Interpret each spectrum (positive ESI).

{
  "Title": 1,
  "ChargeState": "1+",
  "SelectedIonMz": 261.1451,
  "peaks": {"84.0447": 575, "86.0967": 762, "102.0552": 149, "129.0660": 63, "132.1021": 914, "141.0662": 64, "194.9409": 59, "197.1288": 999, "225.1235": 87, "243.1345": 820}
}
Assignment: Ion C11H21N2O5+, likely [M+H]+ of C11H20N2O5; structure open. Likely class: Carboxylic acids and derivatives. Elutes at 1.1 min.
Peak assignments: m/z 243.1345 C11H19N2O4+ loss of H2O; m/z 225.1235 C11H17N2O3+ loss of 2 H2O; m/z 197.1288 C10H17N2O2+ loss of CH2O2 + H2O; m/z 141.0662 C6H9N2O2+; m/z 132.1021 C6H14NO2+; m/z 129.0660 C5H9N2O2+; m/z 102.0552 C4H8NO2+; m/z 86.0967 C5H12N+; m/z 84.0447 C4H6NO+
Ranked candidates for C11H20N2O5 [M+H]+: Glu-Leu, CC(C)CC(NC(=O)C(N)CCC(=O)O)C(=O)O, p=0.50; glutamylisoleucine, CCC(C)C(NC(=O)C(N)CCC(=O)O)C(=O)O, p=0.04; something else, p=0.46

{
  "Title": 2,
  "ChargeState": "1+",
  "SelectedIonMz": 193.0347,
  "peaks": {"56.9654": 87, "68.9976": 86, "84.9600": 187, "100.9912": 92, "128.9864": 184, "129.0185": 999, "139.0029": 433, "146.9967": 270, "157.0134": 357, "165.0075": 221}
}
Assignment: Ion C6H9O7+, likely [M+H]+ of C6H8O7; structure open. Likely class: Carboxylic acids and derivatives. Elutes at 0.8 min.
Peak assignments: m/z 157.0134 C6H5O5+ loss of 2 H2O; m/z 129.0185 C5H5O4+ loss of CH2O2 + H2O; m/z 68.9976 C3HO2+
Ranked candidates for C6H8O7 [M+H]+: Citric acid, O=C(O)CC(O)(CC(=O)O)C(=O)O, p=0.48; 2-(dioxiran-3-ylmethyl)-2-hydroxybutanedioic acid, O=C(O)CC(O)(CC1OO1)C(=O)O, p=0.17; 2-[(3R)-3,5,5-trihydroxy-2-oxooxolan-3-yl]acetic acid, O=C(O)CC1(O)CC(O)(O)OC1=O, p=0.13; 2-(1-hydroperoxyethenyl)-2-hydroxybutanedioic acid, C=C(OO)C(O)(CC(=O)O)C(=O)O, p=0.06; 3-formyloxy-3-hydroxypentanedioic acid, O=COC(O)(CC(=O)O)CC(=O)O, p=0.04; something else, p=0.12

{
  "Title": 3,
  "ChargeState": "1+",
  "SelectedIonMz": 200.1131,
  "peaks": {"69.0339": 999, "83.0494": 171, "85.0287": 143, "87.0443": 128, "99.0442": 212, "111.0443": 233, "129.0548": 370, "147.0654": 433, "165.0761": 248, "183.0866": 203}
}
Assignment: Formula C6H14O6, ion [M+NH4]+. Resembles Mannitol (OCC(O)C(O)C(O)C(O)CO) but not peak for peak; possibly an isomer. Compound class: Organic oxygen compounds / Organooxygen compounds. Elutes at 0.7 min.
Peak assignments: m/z 183.0866 C6H15O6+ loss of NH3; m/z 165.0761 C6H13O5+ loss of H2O + NH3; m/z 147.0654 C6H11O4+ loss of 2 H2O + NH3; m/z 129.0548 C6H9O3+ loss of H9NO3; m/z 111.0443 C6H7O2+ loss of H11NO4; m/z 99.0442 C5H7O2+; m/z 87.0443 C4H7O2+; m/z 85.0287 C4H5O2+; m/z 83.0494 C5H7O+; m/z 69.0339 C4H5O+

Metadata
MS platform: Q Exactive
Study design: Common burger ingredients and whole burgers were extracted and profiled by untargeted LC-MS/MS to characterize the food metabolome of a typical human diet. Food types are compared, and two methanol-water ratios were used for some ingredients.
Extract: methanol-water 1:1
Method: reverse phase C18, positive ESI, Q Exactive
Material: Burger
Data set: Burger ingredients common human diet
